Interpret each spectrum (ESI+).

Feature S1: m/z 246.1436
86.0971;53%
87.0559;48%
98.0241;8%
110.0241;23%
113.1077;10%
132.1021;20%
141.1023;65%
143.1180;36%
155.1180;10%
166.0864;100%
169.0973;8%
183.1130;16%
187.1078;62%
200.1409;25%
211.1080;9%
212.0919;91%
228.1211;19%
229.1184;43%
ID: Ion C10H20N3O4+, likely [M+H]+ of C10H19N3O4; structure open. Likely class: Carboxylic acids and derivatives. Observed at 0.9 min.
Chance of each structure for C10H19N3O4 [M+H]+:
  Asparaginyl-Isoleucine, CCC(C)C(NC(=O)C(N)CC(N)=O)C(=O)O 18%
  Asn-Leu, CC(C)CC(NC(=O)C(N)CC(N)=O)C(=O)O 4%
  something else 78%
Assigned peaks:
  229.1184 = C10H17N2O4+
  211.1080 = C10H15N2O3+
  187.1078 = C8H15N2O3+
  183.1130 = C9H15N2O2+
  169.0973 = C8H13N2O2+
  166.0864 = C9H12NO2+
  155.1180 = C8H15N2O+
  143.1180 = C7H15N2O+
  141.1023 = C7H13N2O+
  132.1021 = C6H14NO2+
  113.1077 = C6H13N2+
  110.0241 = C5H4NO2+
  98.0241 = C4H4NO2+
  87.0559 = C3H7N2O+
  86.0971 = C5H12N+

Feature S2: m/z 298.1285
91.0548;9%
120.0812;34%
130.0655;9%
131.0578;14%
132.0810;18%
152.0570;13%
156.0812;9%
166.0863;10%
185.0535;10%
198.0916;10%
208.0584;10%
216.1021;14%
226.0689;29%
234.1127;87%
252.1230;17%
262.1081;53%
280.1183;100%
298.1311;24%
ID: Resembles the [M+H]+ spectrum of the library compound (O=CC(NC(Cc1ccccc1)C(=O)O)C(O)C(O)C(O)CO, m/z 328.1391); the precursor differs by -CH2O. So [M+H]+ of C14H19NO6. The scaffold is a hypothesis. Observed at 0.9 min.
Assigned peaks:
  298.1311 = C14H20NO6+ (precursor)
  280.1183 = C14H18NO5+
  262.1081 = C14H16NO4+
  252.1230 = C13H18NO4+
  234.1127 = C13H16NO3+
  216.1021 = C13H14NO2+
  198.0916 = C13H12NO+
  166.0863 = C9H12NO2+
  156.0812 = C11H10N+
  132.0810 = C9H10N+
  130.0655 = C9H8N+
  120.0812 = C8H10N+
  91.0548 = C7H7+

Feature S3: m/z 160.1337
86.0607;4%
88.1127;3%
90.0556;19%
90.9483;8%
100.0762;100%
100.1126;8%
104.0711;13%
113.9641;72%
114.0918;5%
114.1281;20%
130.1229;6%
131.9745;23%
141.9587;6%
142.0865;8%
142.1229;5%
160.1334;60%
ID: Composition C8H18NO2+; not identified further. Observed at 0.9 min.
Assigned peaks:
  160.1334 = C8H18NO2+ (precursor)
  142.1229 = C8H16NO+
  130.1229 = C7H16NO+
  114.1281 = C7H16N+
  114.0918 = C6H12NO+
  104.0711 = C4H10NO2+
  100.1126 = C6H14N+
  100.0762 = C5H10NO+
  90.0556 = C3H8NO2+
  86.0607 = C4H8NO+

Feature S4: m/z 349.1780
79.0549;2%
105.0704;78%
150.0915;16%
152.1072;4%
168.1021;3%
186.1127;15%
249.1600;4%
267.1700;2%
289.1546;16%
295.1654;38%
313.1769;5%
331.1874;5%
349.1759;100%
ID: Unknown. Observed at 0.9 min.

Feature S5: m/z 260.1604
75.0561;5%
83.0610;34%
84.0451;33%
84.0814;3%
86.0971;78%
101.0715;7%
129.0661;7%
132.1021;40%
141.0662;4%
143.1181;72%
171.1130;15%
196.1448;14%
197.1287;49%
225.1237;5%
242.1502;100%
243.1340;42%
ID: Ion C11H22N3O4+, likely [M+H]+ of C11H21N3O4; structure open. Likely class: Carboxylic acids and derivatives. Observed at 1.0 min.
Chance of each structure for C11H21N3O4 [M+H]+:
  Gln-Ile, CCC(C)C(NC(=O)C(N)CCC(N)=O)C(=O)O 10%
  Gln-Leu, CC(C)CC(NC(=O)C(N)CCC(N)=O)C(=O)O 6%
  something else 84%
Assigned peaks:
  243.1340 = C11H19N2O4+
  242.1502 = C11H20N3O3+
  225.1237 = C11H17N2O3+
  197.1287 = C10H17N2O2+
  196.1448 = C10H18N3O+
  171.1130 = C8H15N2O2+
  143.1181 = C7H15N2O+
  141.0662 = C6H9N2O2+
  132.1021 = C6H14NO2+
  129.0661 = C5H9N2O2+
  101.0715 = C4H9N2O+
  86.0971 = C5H12N+
  84.0451 = C4H6NO+
  83.0610 = C4H7N2+
  75.0561 = C2H7N2O+

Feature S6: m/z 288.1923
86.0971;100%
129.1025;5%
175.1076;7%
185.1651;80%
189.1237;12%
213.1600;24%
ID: Ion C13H26N3O4+, likely [M+H]+ of C13H25N3O4; structure open. Likely class: Polypeptides. Observed at 1.0 min.
Assigned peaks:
  213.1600 = C11H21N2O2+
  189.1237 = C8H17N2O3+
  185.1651 = C10H21N2O+
  175.1076 = C7H15N2O3+
  129.1025 = C6H13N2O+
  86.0971 = C5H12N+

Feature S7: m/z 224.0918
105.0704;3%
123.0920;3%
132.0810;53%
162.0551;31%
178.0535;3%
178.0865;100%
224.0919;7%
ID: Ion C11H14NO4+, likely [M+H]+ of C11H13NO4; structure open. Likely class: Carboxylic acids and derivatives. Observed at 1.0 min.
Chance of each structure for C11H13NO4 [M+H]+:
  2-(carboxymethylamino)-3-phenylpropanoic acid, O=C(O)CNC(Cc1ccccc1)C(=O)O 18%
  something else 82%
Assigned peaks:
  224.0919 = C11H14NO4+ (precursor)
  178.0865 = C10H12NO2+
  162.0551 = C9H8NO2+
  132.0810 = C9H10N+

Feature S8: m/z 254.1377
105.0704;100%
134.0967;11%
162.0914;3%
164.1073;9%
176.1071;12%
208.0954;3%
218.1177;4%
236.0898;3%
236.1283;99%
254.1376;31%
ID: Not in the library, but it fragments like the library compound (OCC(O)C(O)C(O)CNCCc1ccccc1) offset by -2.0157 = -H2. That gives C13H19NO4 ([M+H]+). Most simply two fewer hydrogens (one more ring or double bond), position undetermined. The link is tentative. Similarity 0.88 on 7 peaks. Observed at 1.0 min.
Assigned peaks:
  254.1376 = C13H20NO4+ (precursor)
  236.1283 = C13H18NO3+
  218.1177 = C13H16NO2+
  164.1073 = C10H14NO+
  162.0914 = C10H12NO+
  134.0967 = C9H12N+
  105.0704 = C8H9+

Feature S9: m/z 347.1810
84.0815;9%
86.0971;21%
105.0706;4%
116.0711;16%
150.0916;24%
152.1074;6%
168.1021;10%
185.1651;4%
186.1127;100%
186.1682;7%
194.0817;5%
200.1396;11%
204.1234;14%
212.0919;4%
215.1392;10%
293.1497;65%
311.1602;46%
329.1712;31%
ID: Ion C15H27N2O7+, likely [M+H]+ of C15H26N2O7; structure open. Likely class: Carboxylic acids and derivatives. Observed at 1.0 min.
Assigned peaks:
  329.1712 = C15H25N2O6+
  311.1602 = C15H23N2O5+
  293.1497 = C15H21N2O4+
  215.1392 = C10H19N2O3+
  212.0919 = C10H14NO4+
  204.1234 = C9H18NO4+
  186.1127 = C9H16NO3+
  168.1021 = C9H14NO2+
  152.1074 = C9H14NO+
  150.0916 = C9H12NO+
  116.0711 = C5H10NO2+
  105.0706 = C8H9+
  86.0971 = C5H12N+
  84.0815 = C5H10N+

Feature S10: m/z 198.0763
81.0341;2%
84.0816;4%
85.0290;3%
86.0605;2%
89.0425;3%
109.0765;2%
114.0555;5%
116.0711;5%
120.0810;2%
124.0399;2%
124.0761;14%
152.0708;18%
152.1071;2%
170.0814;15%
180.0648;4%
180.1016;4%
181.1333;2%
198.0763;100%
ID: Composition C9H12NO4+; not identified further. Observed at 1.0 min.
Assigned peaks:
  198.0763 = C9H12NO4+ (precursor)
  170.0814 = C8H12NO3+
  152.0708 = C8H10NO2+
  124.0761 = C7H10NO+
  124.0399 = C6H6NO2+
  120.0810 = C8H10N+
  116.0711 = C5H10NO2+
  114.0555 = C5H8NO2+
  86.0605 = C4H8NO+
  85.0290 = C4H5O2+
  84.0816 = C5H10N+
  81.0341 = C5H5O+

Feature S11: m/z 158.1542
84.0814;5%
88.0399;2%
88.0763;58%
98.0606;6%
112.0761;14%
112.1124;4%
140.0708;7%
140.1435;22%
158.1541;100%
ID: Ion C9H20NO+, likely [M+H]+ of C9H19NO; structure open. Observed at 1.0 min.
Chance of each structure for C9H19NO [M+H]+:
  N-pentylbutanamide, CCCCCNC(=O)CCC 10%
  something else 90%
Assigned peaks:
  158.1541 = C9H20NO+ (precursor)
  140.1435 = C9H18N+
  112.1124 = C7H14N+
  88.0763 = C4H10NO+
  84.0814 = C5H10N+

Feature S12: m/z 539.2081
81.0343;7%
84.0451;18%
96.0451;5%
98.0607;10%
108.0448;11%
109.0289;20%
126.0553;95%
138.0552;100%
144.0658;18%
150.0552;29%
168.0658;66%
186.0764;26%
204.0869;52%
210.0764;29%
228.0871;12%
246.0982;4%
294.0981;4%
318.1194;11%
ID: C21H34N2O14, seen as [M+H]+. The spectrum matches (NAG)(DAM)-None, CC(=O)NC1C(OC2C(COC(C)=O)OC(O)C(NC(C)=O)C2OC(C)C(=O)O)OC(CO)C(O)C1O (MSI level 2). Class: Organic oxygen compounds / Organooxygen compounds. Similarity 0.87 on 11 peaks. Observed at 1.1 min.
Assigned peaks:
  210.0764 = C10H12NO4+
  204.0869 = C8H14NO5+ HexNAc oxonium
  186.0764 = C8H12NO4+
  168.0658 = C8H10NO3+
  150.0552 = C8H8NO2+
  144.0658 = C6H10NO3+
  138.0552 = C7H8NO2+
  126.0553 = C6H8NO2+
  109.0289 = C6H5O2+
  108.0448 = C6H6NO+
  84.0451 = C4H6NO+

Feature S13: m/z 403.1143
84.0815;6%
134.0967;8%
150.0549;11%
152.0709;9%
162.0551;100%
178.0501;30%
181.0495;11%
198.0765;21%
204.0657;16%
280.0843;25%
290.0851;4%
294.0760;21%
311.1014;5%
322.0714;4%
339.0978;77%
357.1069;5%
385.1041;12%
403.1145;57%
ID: Ion C19H19N2O8+, likely [M+H]+ of C19H18N2O8; structure open. Likely class: Carboxylic acids and derivatives. Observed at 1.1 min.
Assigned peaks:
  403.1145 = C19H19N2O8+ (precursor)
  385.1041 = C19H17N2O7+
  339.0978 = C18H15N2O5+
  294.0760 = C17H12NO4+
  280.0843 = C16H12N2O3+•
  204.0657 = C11H10NO3+
  198.0765 = C9H12NO4+
  181.0495 = C9H9O4+
  178.0501 = C9H8NO3+
  162.0551 = C9H8NO2+
  152.0709 = C8H10NO2+
  150.0549 = C8H8NO2+
  134.0967 = C9H12N+
  84.0815 = C5H10N+

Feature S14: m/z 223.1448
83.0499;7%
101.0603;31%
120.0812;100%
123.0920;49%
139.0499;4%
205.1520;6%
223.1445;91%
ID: Composition C12H19N2O2+; not identified further. Observed at 1.1 min.
Assigned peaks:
  223.1445 = C12H19N2O2+ (precursor)
  123.0920 = C7H11N2+
  120.0812 = C8H10N+
  101.0603 = C5H9O2+
  83.0499 = C5H7O+

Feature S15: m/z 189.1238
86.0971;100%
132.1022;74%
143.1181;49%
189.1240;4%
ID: Ion C8H17N2O3+, likely [M+H]+ of C8H16N2O3; structure open. Likely class: Carboxylic acids and derivatives. Observed at 1.1 min.
Chance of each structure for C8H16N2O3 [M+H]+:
  Gly-Ile, CCC(C)C(NC(=O)CN)C(=O)O 16%
  Gly-Leu, CC(C)CC(NC(=O)CN)C(=O)O 12%
  something else 72%
Assigned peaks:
  189.1240 = C8H17N2O3+ (precursor)
  143.1181 = C7H15N2O+
  132.1022 = C6H14NO2+
  86.0971 = C5H12N+

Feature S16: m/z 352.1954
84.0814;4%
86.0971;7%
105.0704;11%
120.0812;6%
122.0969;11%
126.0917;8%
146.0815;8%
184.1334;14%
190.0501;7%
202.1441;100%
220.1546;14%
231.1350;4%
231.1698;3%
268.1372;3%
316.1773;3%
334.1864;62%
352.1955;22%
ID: Ion C15H30NO8+, likely [M+H]+ of C15H29NO8; structure open. Observed at 1.1 min.
Assigned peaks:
  352.1955 = C15H30NO8+ (precursor)
  334.1864 = C15H28NO7+
  220.1546 = C10H22NO4+
  202.1441 = C10H20NO3+
  190.0501 = C10H8NO3+
  184.1334 = C10H18NO2+
  146.0815 = C6H12NO3+
  126.0917 = C7H12NO+
  122.0969 = C8H12N+
  120.0812 = C8H10N+
  105.0704 = C8H9+
  86.0971 = C5H12N+

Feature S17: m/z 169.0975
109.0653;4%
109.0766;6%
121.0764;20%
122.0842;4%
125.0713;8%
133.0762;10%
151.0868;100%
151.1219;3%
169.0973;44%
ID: Composition C8H13N2O2+; not identified further. Likely class: Diazines. Observed at 1.2 min.
Assigned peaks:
  169.0973 = C8H13N2O2+ (precursor)
  151.0868 = C8H11N2O+
  133.0762 = C8H9N2+
  125.0713 = C6H9N2O+
  121.0764 = C7H9N2+
  109.0766 = C6H9N2+

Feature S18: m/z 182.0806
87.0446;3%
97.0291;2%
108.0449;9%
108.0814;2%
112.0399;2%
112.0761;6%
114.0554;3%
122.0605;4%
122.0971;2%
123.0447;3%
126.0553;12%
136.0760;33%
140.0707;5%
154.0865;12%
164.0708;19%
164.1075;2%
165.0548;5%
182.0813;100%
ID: Composition C9H12NO3+; not identified further. Observed at 1.2 min.
Assigned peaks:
  182.0813 = C9H12NO3+ (precursor)
  165.0548 = C9H9O3+
  164.0708 = C9H10NO2+
  154.0865 = C8H12NO2+
  140.0707 = C7H10NO2+
  136.0760 = C8H10NO+
  126.0553 = C6H8NO2+
  123.0447 = C7H7O2+
  122.0605 = C7H8NO+
  114.0554 = C5H8NO2+
  112.0761 = C6H10NO+
  112.0399 = C5H6NO2+
  108.0814 = C7H10N+
  108.0449 = C6H6NO+
  97.0291 = C5H5O2+
  87.0446 = C4H7O2+

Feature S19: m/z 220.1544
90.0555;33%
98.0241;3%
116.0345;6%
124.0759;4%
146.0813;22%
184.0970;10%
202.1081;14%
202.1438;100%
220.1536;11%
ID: Composition C10H22NO4+; not identified further. Observed at 1.2 min.
Assigned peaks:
  220.1536 = C10H22NO4+ (precursor)
  202.1438 = C10H20NO3+
  146.0813 = C6H12NO3+
  124.0759 = C7H10NO+
  116.0345 = C4H6NO3+
  90.0555 = C3H8NO2+

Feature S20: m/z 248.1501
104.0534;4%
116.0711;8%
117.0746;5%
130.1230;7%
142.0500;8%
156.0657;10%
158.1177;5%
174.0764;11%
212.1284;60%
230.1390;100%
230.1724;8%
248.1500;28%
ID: Ion C11H22NO5+, likely [M+H]+ of C11H21NO5; structure open. Observed at 1.2 min.
Assigned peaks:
  248.1500 = C11H22NO5+ (precursor)
  230.1390 = C11H20NO4+
  212.1284 = C11H18NO3+
  174.0764 = C7H12NO4+
  158.1177 = C8H16NO2+
  130.1230 = C7H16NO+
  116.0711 = C5H10NO2+

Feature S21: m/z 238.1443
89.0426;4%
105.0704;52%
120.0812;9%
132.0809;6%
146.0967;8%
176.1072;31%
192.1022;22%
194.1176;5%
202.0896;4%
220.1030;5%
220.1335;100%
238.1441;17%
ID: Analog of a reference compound (OCC(O)CNCC(O)c1ccccc1); mass difference +26.0157, +C2H2. Ion C13H20NO3+, neutral C13H19NO3. The scaffold is a hypothesis. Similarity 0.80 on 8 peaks. Observed at 1.3 min.
Assigned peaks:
  238.1441 = C13H20NO3+ (precursor)
  220.1335 = C13H18NO2+
  194.1176 = C11H16NO2+
  176.1072 = C11H14NO+
  146.0967 = C10H12N+
  132.0809 = C9H10N+
  120.0812 = C8H10N+
  105.0704 = C8H9+

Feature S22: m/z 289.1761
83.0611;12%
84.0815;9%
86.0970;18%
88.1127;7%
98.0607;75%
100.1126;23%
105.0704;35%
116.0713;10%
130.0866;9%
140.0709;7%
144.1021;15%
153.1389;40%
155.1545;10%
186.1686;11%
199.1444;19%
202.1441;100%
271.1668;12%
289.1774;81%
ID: Best ion formula, uncertain: C13H25N2O5+. Another ion of the same compound would help confirm this. Observed at 1.3 min.
Assigned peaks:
  289.1774 = C13H25N2O5+ (precursor)
  271.1668 = C13H23N2O4+
  202.1441 = C10H20NO3+
  199.1444 = C10H19N2O2+
  155.1545 = C9H19N2+
  153.1389 = C9H17N2+
  144.1021 = C7H14NO2+
  140.0709 = C7H10NO2+
  130.0866 = C6H12NO2+
  116.0713 = C5H10NO2+
  105.0704 = C8H9+
  100.1126 = C6H14N+
  98.0607 = C5H8NO+
  88.1127 = C5H14N+
  86.0970 = C5H12N+
  84.0815 = C5H10N+
  83.0611 = C4H7N2+

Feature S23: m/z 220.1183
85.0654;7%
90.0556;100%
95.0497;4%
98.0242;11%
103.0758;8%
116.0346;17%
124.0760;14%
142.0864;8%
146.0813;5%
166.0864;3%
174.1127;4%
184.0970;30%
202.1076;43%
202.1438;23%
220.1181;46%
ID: Putatively pantothenic acid (C9H17NO5, [M+H]+): CC(C)(CO)C(O)C(=O)NCCC(=O)O. Compound class: Organic oxygen compounds / Organooxygen compounds. Observed at 1.3 min.
Assigned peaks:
  220.1181 = C9H18NO5+ (precursor)
  202.1076 = C9H16NO4+
  184.0970 = C9H14NO3+
  174.1127 = C8H16NO3+
  166.0864 = C9H12NO2+
  142.0864 = C7H12NO2+
  124.0760 = C7H10NO+
  116.0346 = C4H6NO3+
  103.0758 = C5H11O2+
  98.0242 = C4H4NO2+
  95.0497 = C6H7O+
  90.0556 = C3H8NO2+
  85.0654 = C5H9O+

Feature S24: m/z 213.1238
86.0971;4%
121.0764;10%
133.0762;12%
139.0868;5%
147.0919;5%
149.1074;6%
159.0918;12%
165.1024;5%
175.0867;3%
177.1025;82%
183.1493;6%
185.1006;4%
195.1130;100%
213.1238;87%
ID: Ion C10H17N2O3+, likely [M+H]+ of C10H16N2O3; structure open. Likely class: Diazines. Observed at 1.3 min.
Chance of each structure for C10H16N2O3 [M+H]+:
  OCCc1cnc(CCO)c(CCO)n1 (in silico) 15%
  CC(O)c1nc(CCO)cnc1CCO (in silico) 3%
  something else 82%
Assigned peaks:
  213.1238 = C10H17N2O3+ (precursor)
  195.1130 = C10H15N2O2+
  177.1025 = C10H13N2O+
  165.1024 = C9H13N2O+
  159.0918 = C10H11N2+
  149.1074 = C9H13N2+
  147.0919 = C9H11N2+
  139.0868 = C7H11N2O+
  133.0762 = C8H9N2+
  121.0764 = C7H9N2+
  86.0971 = C5H12N+

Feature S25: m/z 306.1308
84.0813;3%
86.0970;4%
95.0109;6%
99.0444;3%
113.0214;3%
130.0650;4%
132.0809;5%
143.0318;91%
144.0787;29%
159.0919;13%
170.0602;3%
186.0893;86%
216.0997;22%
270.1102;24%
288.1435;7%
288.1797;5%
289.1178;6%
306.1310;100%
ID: Ion C14H21NNaO5+, likely [M+Na]+ of C14H21NO5; structure open. Observed at 1.3 min.
Chance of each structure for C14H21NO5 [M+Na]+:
  3,4,5,6-tetrahydroxy-2-(2-phenylethylamino)hexanal, O=CC(NCCc1ccccc1)C(O)C(O)C(O)CO 17%
  something else 83%
Assigned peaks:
  306.1310 = C14H21NNaO5+ (precursor)
  216.0997 = C11H15NNaO2+
  186.0893 = C10H13NNaO+
  144.0787 = C8H11NNa+
  143.0318 = C4H8NaO4+
  132.0809 = C9H10N+
  130.0650 = C9H8N+
  95.0109 = C3H4NaO2+
  86.0970 = C5H12N+

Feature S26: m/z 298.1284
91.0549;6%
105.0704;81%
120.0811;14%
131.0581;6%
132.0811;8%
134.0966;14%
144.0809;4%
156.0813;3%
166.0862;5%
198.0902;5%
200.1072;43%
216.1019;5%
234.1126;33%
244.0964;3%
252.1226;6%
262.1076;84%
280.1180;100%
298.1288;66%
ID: Composition C14H20NO6+; not identified further. Likely class: Carboxylic acids and derivatives. Observed at 1.4 min.
Assigned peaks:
  298.1288 = C14H20NO6+ (precursor)
  280.1180 = C14H18NO5+
  262.1076 = C14H16NO4+
  252.1226 = C13H18NO4+
  234.1126 = C13H16NO3+
  216.1019 = C13H14NO2+
  200.1072 = C13H14NO+
  166.0862 = C9H12NO2+
  144.0809 = C10H10N+
  134.0966 = C9H12N+
  132.0811 = C9H10N+
  120.0811 = C8H10N+
  105.0704 = C8H9+
  91.0549 = C7H7+

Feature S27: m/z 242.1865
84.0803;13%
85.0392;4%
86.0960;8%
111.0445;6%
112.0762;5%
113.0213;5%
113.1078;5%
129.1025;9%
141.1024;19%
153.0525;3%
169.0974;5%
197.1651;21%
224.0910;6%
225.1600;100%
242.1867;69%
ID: Ion C12H24N3O2+, likely [M+H]+ of C12H23N3O2; structure open. Observed at 1.4 min.
Chance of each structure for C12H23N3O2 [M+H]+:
  3-(4-aminobutyl)-6-(2-methylpropyl)piperazine-2,5-dione, CC(C)CC1NC(=O)C(CCCCN)NC1=O 40%
  3-(4-aminobutyl)-6-[(2S)-butan-2-yl]piperazine-2,5-dione, CCC(C)C1NC(=O)C(CCCCN)NC1=O (in silico) 10%
  something else 50%
Assigned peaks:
  242.1867 = C12H24N3O2+ (precursor)
  225.1600 = C12H21N2O2+
  197.1651 = C11H21N2O+
  169.0974 = C8H13N2O2+
  141.1024 = C7H13N2O+
  129.1025 = C6H13N2O+
  113.1078 = C6H13N2+
  112.0762 = C6H10NO+
  111.0445 = C6H7O2+
  86.0960 = C5H12N+
  84.0803 = C5H10N+

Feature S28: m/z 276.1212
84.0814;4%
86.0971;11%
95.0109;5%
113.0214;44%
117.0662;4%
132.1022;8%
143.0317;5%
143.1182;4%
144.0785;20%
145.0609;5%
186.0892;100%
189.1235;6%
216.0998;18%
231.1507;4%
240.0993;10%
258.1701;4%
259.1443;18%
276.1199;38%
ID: Ion C13H19NNaO4+, likely [M+Na]+ of C13H19NO4; structure open. Likely class: Benzene and substituted derivatives. Observed at 1.4 min.
Assigned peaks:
  276.1199 = C13H19NNaO4+ (precursor)
  216.0998 = C11H15NNaO2+
  186.0892 = C10H13NNaO+
  144.0785 = C8H11NNa+
  143.0317 = C4H8NaO4+
  132.1022 = C6H14NO2+
  113.0214 = C3H6NaO3+
  95.0109 = C3H4NaO2+
  86.0971 = C5H12N+
  84.0814 = C5H10N+

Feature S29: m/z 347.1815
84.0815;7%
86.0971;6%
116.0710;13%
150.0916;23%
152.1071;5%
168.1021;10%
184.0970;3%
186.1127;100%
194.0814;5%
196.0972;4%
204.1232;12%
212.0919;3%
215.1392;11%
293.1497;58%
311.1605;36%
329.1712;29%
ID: Ion C15H27N2O7+, likely [M+H]+ of C15H26N2O7; structure open. Likely class: Carboxylic acids and derivatives. Observed at 1.4 min.
Assigned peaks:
  329.1712 = C15H25N2O6+
  311.1605 = C15H23N2O5+
  293.1497 = C15H21N2O4+
  215.1392 = C10H19N2O3+
  204.1232 = C9H18NO4+
  186.1127 = C9H16NO3+
  168.1021 = C9H14NO2+
  152.1071 = C9H14NO+
  150.0916 = C9H12NO+
  116.0710 = C5H10NO2+
  86.0971 = C5H12N+
  84.0815 = C5H10N+

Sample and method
Organism: Mus musculus
MS platform: Q Exactive
Study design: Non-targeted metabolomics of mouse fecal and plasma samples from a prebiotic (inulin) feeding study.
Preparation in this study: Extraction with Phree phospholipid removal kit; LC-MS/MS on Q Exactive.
Material: feces
Treatment: inulin prebiotic
Extract: Phree phospholipid removal kit
Dataset: Plasma and Fecal Samples
MassIVE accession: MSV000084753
